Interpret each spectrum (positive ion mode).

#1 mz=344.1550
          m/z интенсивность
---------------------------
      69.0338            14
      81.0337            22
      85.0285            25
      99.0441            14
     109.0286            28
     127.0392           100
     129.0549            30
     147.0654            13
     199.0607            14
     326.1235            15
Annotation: C12H26NO10+; most likely C12H22O10 as [M+NH4]+. No structure assigned. Eluted at 20 s.
Peak assignments: 69.0338: C4H5O+; 81.0337: C5H5O+; 85.0285: C4H5O2+; 99.0441: C5H7O2+; 109.0286: C6H5O2+; 127.0392: C6H7O3+; 129.0549: C6H9O3+; 147.0654: C6H11O4+; 199.0607: C9H11O5+

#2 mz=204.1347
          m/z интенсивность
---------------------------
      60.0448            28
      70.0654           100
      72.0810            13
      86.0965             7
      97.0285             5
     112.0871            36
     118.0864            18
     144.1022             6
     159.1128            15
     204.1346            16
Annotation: C8H18N3O3+; most likely C8H17N3O3 as [M+H]+. No structure assigned. Likely class: Carboxylic acids and derivatives. Eluted at 21 s.
Peak assignments: 60.0448: C2H6NO+; 70.0654: C4H8N+; 72.0810: C4H10N+; 86.0965: C5H12N+; 97.0285: C5H5O2+; 112.0871: C5H10N3+ (loss of C3H8O3); 118.0864: C5H12NO2+ (loss of C3H6N2O); 144.1022: C7H14NO2+ (loss of CH4N2O); 159.1128: C7H15N2O2+ (loss of CH3NO); 204.1346: C8H18N3O3+ precursor

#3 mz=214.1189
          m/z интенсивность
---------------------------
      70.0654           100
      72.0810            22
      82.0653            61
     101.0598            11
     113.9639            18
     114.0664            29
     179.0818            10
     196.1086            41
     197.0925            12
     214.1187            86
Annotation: Composition C9H16N3O3+; not identified further. Eluted at 21 s.
Peak assignments: 70.0654: C4H8N+; 72.0810: C4H10N+; 82.0653: C5H8N+; 101.0598: C5H9O2+; 114.0664: C4H8N3O+; 179.0818: C9H11N2O2+ (loss of H2O + NH3); 196.1086: C9H14N3O2+ (loss of H2O); 197.0925: C9H13N2O3+ (loss of NH3); 214.1187: C9H16N3O3+ precursor

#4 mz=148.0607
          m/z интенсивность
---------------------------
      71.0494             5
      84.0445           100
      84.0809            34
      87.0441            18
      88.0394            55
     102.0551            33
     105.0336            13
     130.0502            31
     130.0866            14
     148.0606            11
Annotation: Composition C5H10NO4+; not identified further. Likely class: Carboxylic acids and derivatives. Eluted at 25 s.
Peak assignments: 71.0494: C4H7O+ (loss of CH3NO3); 84.0445: C4H6NO+ (loss of CH2O2 + H2O); 87.0441: C4H7O2+ (loss of CH3NO2); 88.0394: C3H6NO2+ (loss of C2H4O2); 102.0551: C4H8NO2+ (loss of CH2O2); 130.0502: C5H8NO3+ (loss of H2O); 148.0606: C5H10NO4+ precursor

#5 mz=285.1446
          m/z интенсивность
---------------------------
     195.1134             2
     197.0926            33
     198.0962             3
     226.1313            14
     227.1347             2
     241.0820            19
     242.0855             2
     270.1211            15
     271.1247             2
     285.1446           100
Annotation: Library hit: Palythene; C13H20N2O5; [M+H]+; CC=CNC1=C(OC)C(=NCC(=O)O)CC(O)(CO)C1. Alternative with the same formula: CCC=NC1=C(OC)C(=NCC(=O)O)CC(O)(CO)C1. Compound class: Organic acids and derivatives / Carboxylic acids and derivatives. Eluted at 26 s.
Peak assignments: 195.1134: C10H15N2O2+ (loss of C3H6O3); 197.0926: C9H13N2O3+ (loss of C4H8O2); 226.1313: C11H18N2O3+•; 241.0820: C10H13N2O5+ (loss of C3H8); 270.1211: C12H18N2O5+•; 285.1446: C13H21N2O5+ precursor

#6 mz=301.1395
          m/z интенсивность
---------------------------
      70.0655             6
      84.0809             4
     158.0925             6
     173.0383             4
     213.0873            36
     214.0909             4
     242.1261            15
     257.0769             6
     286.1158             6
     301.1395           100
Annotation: C13H21N2O6+; most likely C13H20N2O6 as [M+H]+. No structure assigned. Eluted at 27 s.
Peak assignments: 70.0655: C4H8N+; 84.0809: C5H10N+; 213.0873: C9H13N2O4+ (loss of C4H8O2); 242.1261: C11H18N2O4+•; 257.0769: C10H13N2O6+ (loss of C3H8); 286.1158: C12H18N2O6+•; 301.1395: C13H21N2O6+ precursor

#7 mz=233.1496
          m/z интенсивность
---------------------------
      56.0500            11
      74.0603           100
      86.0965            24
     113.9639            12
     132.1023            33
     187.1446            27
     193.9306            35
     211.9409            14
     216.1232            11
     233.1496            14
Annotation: C10H21N2O4+; most likely C10H20N2O4 as [M+H]+. No structure assigned. Likely class: Carboxylic acids and derivatives. Eluted at 33 s.
Peak assignments: 56.0500: C3H6N+; 74.0603: C3H8NO+; 86.0965: C5H12N+; 132.1023: C6H14NO2+; 187.1446: C9H19N2O2+ (loss of CH2O2); 216.1232: C10H18NO4+ (loss of NH3); 233.1496: C10H21N2O4+ precursor

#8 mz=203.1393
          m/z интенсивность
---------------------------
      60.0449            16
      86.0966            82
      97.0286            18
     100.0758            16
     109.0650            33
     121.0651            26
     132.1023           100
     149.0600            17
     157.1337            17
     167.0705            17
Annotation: C9H19N2O3+; most likely C9H18N2O3 as [M+H]+. No structure assigned. Eluted at 40 s.
Possible structures for C9H18N2O3 [M+H]+ (probability): 40% Ala-Leu, CC(C)CC(NC(=O)C(C)N)C(=O)O; 10% Ala-Ile, CCC(C)C(NC(=O)C(C)N)C(=O)O; 50% something else
Peak assignments: 60.0449: C2H6NO+; 86.0966: C5H12N+; 97.0286: C5H5O2+; 100.0758: C5H10NO+; 109.0650: C7H9O+ (loss of C2H10N2O2); 121.0651: C8H9O+ (loss of CH10N2O2); 132.1023: C6H14NO2+ (loss of C3H5NO); 157.1337: C8H17N2O+ (loss of CH2O2)

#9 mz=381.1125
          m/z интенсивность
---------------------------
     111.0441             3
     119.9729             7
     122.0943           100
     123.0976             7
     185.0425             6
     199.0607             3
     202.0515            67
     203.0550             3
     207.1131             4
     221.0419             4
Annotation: Not annotated. Eluted at 55 s.

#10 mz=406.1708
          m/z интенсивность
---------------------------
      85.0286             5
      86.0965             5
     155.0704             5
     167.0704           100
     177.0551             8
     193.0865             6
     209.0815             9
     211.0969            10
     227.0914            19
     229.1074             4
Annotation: Composition C17H28NO10+; not identified further. Eluted at 56 s.
Peak assignments: 85.0286: C4H5O2+; 155.0704: C8H11O3+; 167.0704: C9H11O3+; 177.0551: C10H9O3+; 193.0865: C11H13O3+; 209.0815: C11H13O4+; 211.0969: C11H15O4+; 227.0914: C11H15O5+; 229.1074: C11H17O5+

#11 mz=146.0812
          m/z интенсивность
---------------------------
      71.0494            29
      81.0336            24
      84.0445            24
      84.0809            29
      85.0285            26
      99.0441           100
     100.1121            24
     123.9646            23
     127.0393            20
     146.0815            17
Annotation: C6H12NO3+; most likely C6H11NO3 as [M+H]+. No structure assigned. Eluted at 71 s.
Peak assignments: 71.0494: C4H7O+ (loss of C2H5NO2); 81.0336: C5H5O+ (loss of CH7NO2); 84.0445: C4H6NO+ (loss of C2H6O2); 84.0809: C5H10N+ (loss of CH2O3); 85.0285: C4H5O2+ (loss of C2H7NO); 99.0441: C5H7O2+ (loss of CH5NO); 146.0815: C6H12NO3+ precursor

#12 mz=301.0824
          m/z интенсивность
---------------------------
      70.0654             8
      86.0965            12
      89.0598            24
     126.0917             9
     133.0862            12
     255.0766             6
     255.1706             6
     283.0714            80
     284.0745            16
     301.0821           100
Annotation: C15H13N2O5+; most likely C15H12N2O5 as [M+H]+. No structure assigned. Eluted at 77 s.
Possible structures for C15H12N2O5 [M+H]+ (probability): 43% CN(C)c1ccc2nc3c(C(=O)O)cc(=O)c(O)c-3oc2c1; 57% something else
Peak assignments: 255.0766: C14H11N2O3+ (loss of CH2O2); 283.0714: C15H11N2O4+ (loss of H2O); 301.0821: C15H13N2O5+ precursor

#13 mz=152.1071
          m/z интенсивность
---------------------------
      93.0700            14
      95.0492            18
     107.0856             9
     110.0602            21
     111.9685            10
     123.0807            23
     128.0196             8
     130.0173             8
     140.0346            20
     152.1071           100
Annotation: Composition C9H14NO+; not identified further. Eluted at 103 s.
Peak assignments: 93.0700: C7H9+ (loss of C2H5NO); 95.0492: C6H7O+ (loss of C3H7N); 107.0856: C8H11+ (loss of CH3NO); 110.0602: C6H8NO+ (loss of C3H6); 123.0807: C8H11O+ (loss of CH3N); 152.1071: C9H14NO+ precursor

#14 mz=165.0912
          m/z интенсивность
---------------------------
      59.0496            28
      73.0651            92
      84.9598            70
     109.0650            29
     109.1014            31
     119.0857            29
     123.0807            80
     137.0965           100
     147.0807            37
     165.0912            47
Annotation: Formula only (level 4): ion C10H13O2+; adduct uncertain. Eluted at 104 s.
Peak assignments: 59.0496: C3H7O+; 73.0651: C4H9O+ (loss of C6H4O); 109.0650: C7H9O+ (loss of C3H4O); 109.1014: C8H13+ (loss of C2O2); 119.0857: C9H11+ (loss of CH2O2); 123.0807: C8H11O+ (loss of C2H2O); 137.0965: C9H13O+ (loss of CO); 147.0807: C10H11O+ (loss of H2O); 165.0912: C10H13O2+ precursor

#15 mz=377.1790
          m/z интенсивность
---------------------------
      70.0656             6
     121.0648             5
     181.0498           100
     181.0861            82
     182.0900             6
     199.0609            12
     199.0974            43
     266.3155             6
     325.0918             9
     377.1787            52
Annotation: Not annotated. Eluted at 110 s.

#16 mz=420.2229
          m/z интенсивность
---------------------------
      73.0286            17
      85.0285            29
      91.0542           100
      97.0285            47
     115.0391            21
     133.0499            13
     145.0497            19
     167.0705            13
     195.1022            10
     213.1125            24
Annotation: C19H34NO9+; most likely C19H30O9 as [M+NH4]+. No structure assigned. Eluted at 129 s.
Peak assignments: 73.0286: C3H5O2+; 85.0285: C4H5O2+; 91.0542: C7H7+; 97.0285: C5H5O2+; 115.0391: C5H7O3+; 133.0499: C5H9O4+; 145.0497: C6H9O4+; 167.0705: C9H11O3+; 195.1022: C11H15O3+; 213.1125: C11H17O4+

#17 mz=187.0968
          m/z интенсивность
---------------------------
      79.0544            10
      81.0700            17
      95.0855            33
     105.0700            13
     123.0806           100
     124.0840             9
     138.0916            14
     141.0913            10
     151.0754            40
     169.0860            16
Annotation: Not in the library, but it fragments like Azelaic acid (O=C(O)CCCCCCCC(=O)O) offset by -2.0157 = -H2. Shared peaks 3, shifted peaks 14. That gives C9H14O4 ([M+H]+). The link is tentative. Eluted at 132 s.
Peak assignments: 79.0544: C6H7+; 81.0700: C6H9+; 95.0855: C7H11+ (loss of C2H4O4); 105.0700: C8H9+ (loss of CH6O4); 123.0806: C8H11O+ (loss of CH2O2 + H2O); 141.0913: C8H13O2+ (loss of CH2O2); 151.0754: C9H11O2+ (loss of 2 H2O); 169.0860: C9H13O3+ (loss of H2O)

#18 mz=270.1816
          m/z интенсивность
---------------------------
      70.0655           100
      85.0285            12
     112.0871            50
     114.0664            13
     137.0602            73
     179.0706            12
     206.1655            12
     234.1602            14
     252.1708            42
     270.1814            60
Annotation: Best ion formula, uncertain: C13H24N3O3+. Eluted at 147 s.
Peak assignments: 70.0655: C4H8N+; 85.0285: C4H5O2+; 112.0871: C5H10N3+; 114.0664: C4H8N3O+; 137.0602: C8H9O2+; 206.1655: C12H20N3+ (loss of CH2O2 + H2O); 234.1602: C13H20N3O+ (loss of 2 H2O); 252.1708: C13H22N3O2+ (loss of H2O); 270.1814: C13H24N3O3+ precursor

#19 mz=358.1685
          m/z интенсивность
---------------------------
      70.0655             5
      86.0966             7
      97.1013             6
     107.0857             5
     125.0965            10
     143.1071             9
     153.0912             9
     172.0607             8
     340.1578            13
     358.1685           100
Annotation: Best ion formula, uncertain: C17H28NO5S+. Eluted at 149 s.
Peak assignments: 70.0655: C4H8N+; 86.0966: C5H12N+; 97.1013: C7H13+; 107.0857: C8H11+; 125.0965: C8H13O+; 143.1071: C8H15O2+; 153.0912: C9H13O2+; 172.0607: C7H10NO4+; 340.1578: C17H26NO4S+ (loss of H2O); 358.1685: C17H28NO5S+ precursor

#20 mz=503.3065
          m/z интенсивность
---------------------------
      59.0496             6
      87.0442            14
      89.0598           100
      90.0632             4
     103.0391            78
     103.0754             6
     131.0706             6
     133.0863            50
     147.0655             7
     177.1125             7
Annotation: Formula C22H46O12, ion [M+H]+. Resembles undecaethylene glycol (OCCOCCOCCOCCOCCOCCOCCOCCOCCOCCOCCO) but not peak for peak; possibly an isomer. Belongs to Organic oxygen compounds > Organooxygen compounds. Eluted at 159 s.
Peak assignments: 87.0442: C4H7O2+; 89.0598: C4H9O2+; 131.0706: C6H11O3+; 133.0863: C6H13O3+; 177.1125: C8H17O4+

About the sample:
Species: Homo sapiens
MS platform: Q Exactive
Study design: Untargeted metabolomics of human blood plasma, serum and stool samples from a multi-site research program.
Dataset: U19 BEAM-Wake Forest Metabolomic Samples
Tags: Serum, Plasma, Fecal
